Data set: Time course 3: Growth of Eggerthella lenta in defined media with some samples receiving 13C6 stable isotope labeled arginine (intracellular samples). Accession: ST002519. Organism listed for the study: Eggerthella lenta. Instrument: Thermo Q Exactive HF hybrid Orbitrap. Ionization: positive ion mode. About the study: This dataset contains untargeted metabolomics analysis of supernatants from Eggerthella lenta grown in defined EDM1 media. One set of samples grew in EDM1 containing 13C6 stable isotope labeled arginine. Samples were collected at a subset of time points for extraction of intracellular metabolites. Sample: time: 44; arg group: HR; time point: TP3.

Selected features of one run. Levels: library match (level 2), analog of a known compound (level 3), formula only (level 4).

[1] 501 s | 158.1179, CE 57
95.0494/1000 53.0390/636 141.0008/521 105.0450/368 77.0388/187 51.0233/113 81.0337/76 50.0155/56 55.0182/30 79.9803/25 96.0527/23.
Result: Composition C8H16NO2+; not identified further. (p = 0.98)

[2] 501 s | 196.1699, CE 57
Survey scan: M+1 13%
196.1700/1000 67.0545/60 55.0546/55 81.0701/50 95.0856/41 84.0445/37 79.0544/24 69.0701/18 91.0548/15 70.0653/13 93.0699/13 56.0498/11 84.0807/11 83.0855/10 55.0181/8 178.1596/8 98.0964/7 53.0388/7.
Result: Ion C12H22NO+, likely [M+H]+ of C12H21NO; structure open. (p = 0.75).
Structure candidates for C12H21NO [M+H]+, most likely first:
  5-[(E)-oct-1-enyl]pyrrolidin-2-one, CCCCCCC=CC1CCC(=O)N1 0.16
  none of these 0.84

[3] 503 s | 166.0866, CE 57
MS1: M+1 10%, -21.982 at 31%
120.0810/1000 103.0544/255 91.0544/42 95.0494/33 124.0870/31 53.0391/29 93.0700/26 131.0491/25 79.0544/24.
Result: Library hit: Phenylalanine; C9H11NO2; [M+H]+; NC(Cc1ccccc1)C(=O)O. (Organic acids and derivatives / Carboxylic acids and derivatives)

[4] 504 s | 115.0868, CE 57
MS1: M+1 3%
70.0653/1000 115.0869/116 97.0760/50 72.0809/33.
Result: Composition C5H11N2O+; not identified further. Likely class: Carboxylic acids and derivatives. (p = 1.00).
Structure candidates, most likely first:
  3-aminopiperidin-2-one, NC1CCCNC1=O as [M+H]+ 0.34
  Ornithine, NCCCC(N)C(=O)O as [M+H-H2O]+ 0.28
  prolinamide, NC(=O)C1CCCN1 as [M+H]+ 0.07
  none of these 0.31

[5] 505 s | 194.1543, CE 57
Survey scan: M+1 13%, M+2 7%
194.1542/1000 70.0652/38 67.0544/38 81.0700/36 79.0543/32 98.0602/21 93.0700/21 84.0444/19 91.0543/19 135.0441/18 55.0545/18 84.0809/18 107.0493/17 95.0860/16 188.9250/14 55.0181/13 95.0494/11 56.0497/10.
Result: Ion C12H20NO+, likely [M+H]+ of C12H19NO; structure open. (p = 0.86).
Structure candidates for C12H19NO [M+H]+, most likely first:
  1-azatricyclo[7.3.1.05,13]tridecan-2-one, O=C1CCC2CCCC3CCCN1C32 0.15
  4-methyl-9-azatricyclo[7.3.0.03,5]dodecan-8-one, CC1C2CCC(=O)N3CCCC3CC12 0.06
  C=CCC1CCCC(=O)N2CCCC12 0.05
  none of these 0.74

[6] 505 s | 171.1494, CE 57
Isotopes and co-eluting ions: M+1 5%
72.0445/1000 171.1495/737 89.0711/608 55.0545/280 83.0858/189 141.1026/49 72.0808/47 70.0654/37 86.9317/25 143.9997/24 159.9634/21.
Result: Ion C9H19N2O+, likely [M+H]+ of C9H18N2O; structure open. (p = 0.89).
Structure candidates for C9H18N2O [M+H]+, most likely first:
  3-Cyclohexyl-1,1-dimethylurea, CN(C)C(=O)NC1CCCCC1 0.28
  none of these 0.72

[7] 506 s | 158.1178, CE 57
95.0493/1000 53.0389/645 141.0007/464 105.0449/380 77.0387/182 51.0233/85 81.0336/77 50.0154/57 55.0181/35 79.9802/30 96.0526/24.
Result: Composition C8H16NO2+; not identified further. (p = 0.98)

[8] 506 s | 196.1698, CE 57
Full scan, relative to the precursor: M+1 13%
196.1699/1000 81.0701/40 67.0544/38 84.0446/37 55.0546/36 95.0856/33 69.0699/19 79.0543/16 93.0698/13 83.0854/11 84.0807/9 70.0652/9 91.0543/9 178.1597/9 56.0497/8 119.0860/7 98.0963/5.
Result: Composition C12H22NO+; not identified further. (p = 1.00)

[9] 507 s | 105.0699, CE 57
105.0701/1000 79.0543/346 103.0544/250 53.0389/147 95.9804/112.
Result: Composition C8H9+; not identified further. (p = 1.00).
Structure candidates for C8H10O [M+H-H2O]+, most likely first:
  2-Phenylethanol, OCCc1ccccc1 0.13
  1-Phenylethanol, CC(O)c1ccccc1 0.13
  4-Methylbenzyl alcohol, Cc1ccc(CO)cc1 0.07
  3-methylbenzyl alcohol, Cc1cccc(CO)c1 0.07
  2-Methylbenzyl alcohol, Cc1ccccc1CO 0.03
  none of these 0.57

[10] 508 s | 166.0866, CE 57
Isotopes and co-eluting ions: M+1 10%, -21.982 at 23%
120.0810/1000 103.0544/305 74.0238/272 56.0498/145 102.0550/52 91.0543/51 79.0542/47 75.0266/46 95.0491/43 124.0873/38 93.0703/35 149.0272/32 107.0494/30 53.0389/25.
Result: Tentative: Phenylalanine (C9H11NO2, [M+H]+), NC(Cc1ccccc1)C(=O)O, or a close isomer. Class: Organic acids and derivatives / Carboxylic acids and derivatives.

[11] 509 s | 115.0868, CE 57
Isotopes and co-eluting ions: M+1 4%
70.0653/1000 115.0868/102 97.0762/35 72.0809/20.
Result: Composition C5H11N2O+; not identified further. Likely class: Carboxylic acids and derivatives. (p = 1.00).
Structure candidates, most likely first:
  3-aminopiperidin-2-one, NC1CCCNC1=O as [M+H]+ 0.34
  Ornithine, NCCCC(N)C(=O)O as [M+H-H2O]+ 0.28
  prolinamide, NC(=O)C1CCCN1 as [M+H]+ 0.07
  none of these 0.31

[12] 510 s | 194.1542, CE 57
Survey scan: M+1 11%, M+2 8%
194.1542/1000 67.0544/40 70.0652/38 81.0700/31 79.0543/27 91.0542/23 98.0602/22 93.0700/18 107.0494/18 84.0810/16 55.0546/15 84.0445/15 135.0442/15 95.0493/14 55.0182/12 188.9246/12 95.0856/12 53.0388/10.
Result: Ion C12H20NO+, likely [M+H]+ of C12H19NO; structure open. (p = 0.86).
Structure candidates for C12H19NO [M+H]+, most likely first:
  1-azatricyclo[7.3.1.05,13]tridecan-2-one, O=C1CCC2CCCC3CCCN1C32 0.15
  4-methyl-9-azatricyclo[7.3.0.03,5]dodecan-8-one, CC1C2CCC(=O)N3CCCC3CC12 0.06
  C=CCC1CCCC(=O)N2CCCC12 0.05
  none of these 0.74

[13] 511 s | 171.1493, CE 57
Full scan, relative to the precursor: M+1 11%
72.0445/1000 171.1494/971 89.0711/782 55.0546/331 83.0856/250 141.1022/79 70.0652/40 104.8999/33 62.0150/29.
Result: Ion C9H19N2O+, likely [M+H]+ of C9H18N2O; structure open. (p = 0.90).
Structure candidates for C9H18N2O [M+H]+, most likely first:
  3-Cyclohexyl-1,1-dimethylurea, CN(C)C(=O)NC1CCCCC1 0.28
  none of these 0.72

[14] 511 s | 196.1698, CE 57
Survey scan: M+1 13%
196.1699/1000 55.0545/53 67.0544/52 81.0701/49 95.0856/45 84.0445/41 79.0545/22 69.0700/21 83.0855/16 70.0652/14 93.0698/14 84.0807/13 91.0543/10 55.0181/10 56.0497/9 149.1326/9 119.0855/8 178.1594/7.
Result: Ion C12H22NO+, likely [M+H]+ of C12H21NO; structure open. (p = 0.75).
Structure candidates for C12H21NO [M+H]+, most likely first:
  5-[(E)-oct-1-enyl]pyrrolidin-2-one, CCCCCCC=CC1CCC(=O)N1 0.16
  none of these 0.84

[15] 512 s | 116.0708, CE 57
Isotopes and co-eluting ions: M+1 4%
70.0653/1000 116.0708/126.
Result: Composition C5H10NO2+; not identified further. Likely class: Carboxylic acids and derivatives. Possibly formed in the source. (p = 1.00)

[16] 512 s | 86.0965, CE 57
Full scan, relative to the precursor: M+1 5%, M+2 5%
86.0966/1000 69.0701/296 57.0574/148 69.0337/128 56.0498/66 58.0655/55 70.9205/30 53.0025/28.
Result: Composition C5H12N+; not identified further. Possibly formed in the source. (p = 1.00)

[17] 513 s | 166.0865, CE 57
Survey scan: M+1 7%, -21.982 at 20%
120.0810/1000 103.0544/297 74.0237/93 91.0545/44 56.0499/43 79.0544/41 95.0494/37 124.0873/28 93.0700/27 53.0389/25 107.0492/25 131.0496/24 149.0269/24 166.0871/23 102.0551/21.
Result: Level 2: Phenylalanine | C9H11NO2 | [M+H]+ | c1cccc(CC(N)C(=O)O)c1. (Organic acids and derivatives / Carboxylic acids and derivatives)

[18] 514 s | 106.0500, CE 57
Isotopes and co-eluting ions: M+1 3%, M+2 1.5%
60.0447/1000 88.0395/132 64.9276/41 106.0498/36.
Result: Composition C3H8NO3+; not identified further. Likely class: Carboxylic acids and derivatives. (p = 1.00)

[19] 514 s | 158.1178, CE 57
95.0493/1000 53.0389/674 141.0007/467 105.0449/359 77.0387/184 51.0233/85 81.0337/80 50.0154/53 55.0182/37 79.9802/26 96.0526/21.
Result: Composition C8H16NO2+; not identified further. (p = 0.98)

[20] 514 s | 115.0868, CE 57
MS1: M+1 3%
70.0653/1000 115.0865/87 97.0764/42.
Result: Composition C5H11N2O+; not identified further. Likely class: Carboxylic acids and derivatives. Possibly formed in the source. (p = 1.00)

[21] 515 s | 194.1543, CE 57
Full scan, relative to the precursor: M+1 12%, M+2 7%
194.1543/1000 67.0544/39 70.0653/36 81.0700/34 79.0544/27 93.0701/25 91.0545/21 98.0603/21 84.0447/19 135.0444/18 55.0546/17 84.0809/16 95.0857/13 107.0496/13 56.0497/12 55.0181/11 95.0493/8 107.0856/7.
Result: Ion C12H20NO+, likely [M+H]+ of C12H19NO; structure open. (p = 0.86).
Structure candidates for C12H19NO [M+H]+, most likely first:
  1-azatricyclo[7.3.1.05,13]tridecan-2-one, O=C1CCC2CCCC3CCCN1C32 0.15
  4-methyl-9-azatricyclo[7.3.0.03,5]dodecan-8-one, CC1C2CCC(=O)N3CCCC3CC12 0.06
  C=CCC1CCCC(=O)N2CCCC12 0.05
  none of these 0.74

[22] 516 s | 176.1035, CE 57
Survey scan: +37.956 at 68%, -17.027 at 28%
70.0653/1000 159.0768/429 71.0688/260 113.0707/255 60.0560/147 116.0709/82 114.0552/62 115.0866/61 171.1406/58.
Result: Level 2: Citrulline | C6H13N3O3 | [M+H]+ | NC(=O)NCCCC(N)C(=O)O. (Organic acids and derivatives / Carboxylic acids and derivatives)

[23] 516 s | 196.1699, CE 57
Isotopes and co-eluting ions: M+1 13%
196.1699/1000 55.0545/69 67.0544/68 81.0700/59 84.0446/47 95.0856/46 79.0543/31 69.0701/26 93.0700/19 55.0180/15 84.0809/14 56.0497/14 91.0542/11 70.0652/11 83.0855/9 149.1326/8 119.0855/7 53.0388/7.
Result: Ion C12H22NO+, likely [M+H]+ of C12H21NO; structure open. (p = 0.75).
Structure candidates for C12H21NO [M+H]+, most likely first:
  5-[(E)-oct-1-enyl]pyrrolidin-2-one, CCCCCCC=CC1CCC(=O)N1 0.16
  none of these 0.84

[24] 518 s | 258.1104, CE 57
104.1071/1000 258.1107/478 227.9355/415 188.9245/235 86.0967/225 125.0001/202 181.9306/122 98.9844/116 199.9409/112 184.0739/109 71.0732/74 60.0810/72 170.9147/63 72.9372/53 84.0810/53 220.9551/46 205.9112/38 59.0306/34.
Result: Composition C8H21NO6P+; not identified further. Likely class: Glycerophospholipids. (p = 1.00)

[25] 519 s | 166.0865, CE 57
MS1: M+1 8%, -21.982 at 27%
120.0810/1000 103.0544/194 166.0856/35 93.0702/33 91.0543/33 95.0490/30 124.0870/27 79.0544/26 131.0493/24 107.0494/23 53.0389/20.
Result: [M+H]+ of Phenylalanine (C9H11NO2); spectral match. NC(Cc1ccccc1)C(=O)O. Belongs to Organic acids and derivatives > Carboxylic acids and derivatives.

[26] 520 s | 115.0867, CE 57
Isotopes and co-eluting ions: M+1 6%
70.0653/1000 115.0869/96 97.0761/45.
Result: Composition C5H11N2O+; not identified further. Likely class: Carboxylic acids and derivatives. (p = 1.00).
Structure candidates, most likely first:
  3-aminopiperidin-2-one, NC1CCCNC1=O as [M+H]+ 0.34
  Ornithine, NCCCC(N)C(=O)O as [M+H-H2O]+ 0.28
  prolinamide, NC(=O)C1CCCN1 as [M+H]+ 0.07
  none of these 0.31

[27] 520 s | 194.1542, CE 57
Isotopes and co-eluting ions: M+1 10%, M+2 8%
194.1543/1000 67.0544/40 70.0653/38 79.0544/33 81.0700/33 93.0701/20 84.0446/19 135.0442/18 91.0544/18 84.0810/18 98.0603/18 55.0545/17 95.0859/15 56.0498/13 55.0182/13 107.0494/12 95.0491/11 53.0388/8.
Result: Ion C12H20NO+, likely [M+H]+ of C12H19NO; structure open. (p = 0.86).
Structure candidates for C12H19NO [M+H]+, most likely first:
  1-azatricyclo[7.3.1.05,13]tridecan-2-one, O=C1CCC2CCCC3CCCN1C32 0.15
  4-methyl-9-azatricyclo[7.3.0.03,5]dodecan-8-one, CC1C2CCC(=O)N3CCCC3CC12 0.06
  C=CCC1CCCC(=O)N2CCCC12 0.05
  none of these 0.74

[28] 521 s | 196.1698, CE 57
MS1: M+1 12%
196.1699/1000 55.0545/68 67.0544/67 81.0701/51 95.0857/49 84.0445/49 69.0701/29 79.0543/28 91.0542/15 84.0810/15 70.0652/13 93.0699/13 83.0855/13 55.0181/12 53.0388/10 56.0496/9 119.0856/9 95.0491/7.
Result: Ion C12H22NO+, likely [M+H]+ of C12H21NO; structure open. (p = 0.75).
Structure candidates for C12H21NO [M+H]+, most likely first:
  5-[(E)-oct-1-enyl]pyrrolidin-2-one, CCCCCCC=CC1CCC(=O)N1 0.16
  none of these 0.84

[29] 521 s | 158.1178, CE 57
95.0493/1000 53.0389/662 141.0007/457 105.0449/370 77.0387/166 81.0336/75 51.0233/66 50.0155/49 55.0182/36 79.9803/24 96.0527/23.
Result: Composition C8H16NO2+; not identified further. (p = 0.98)
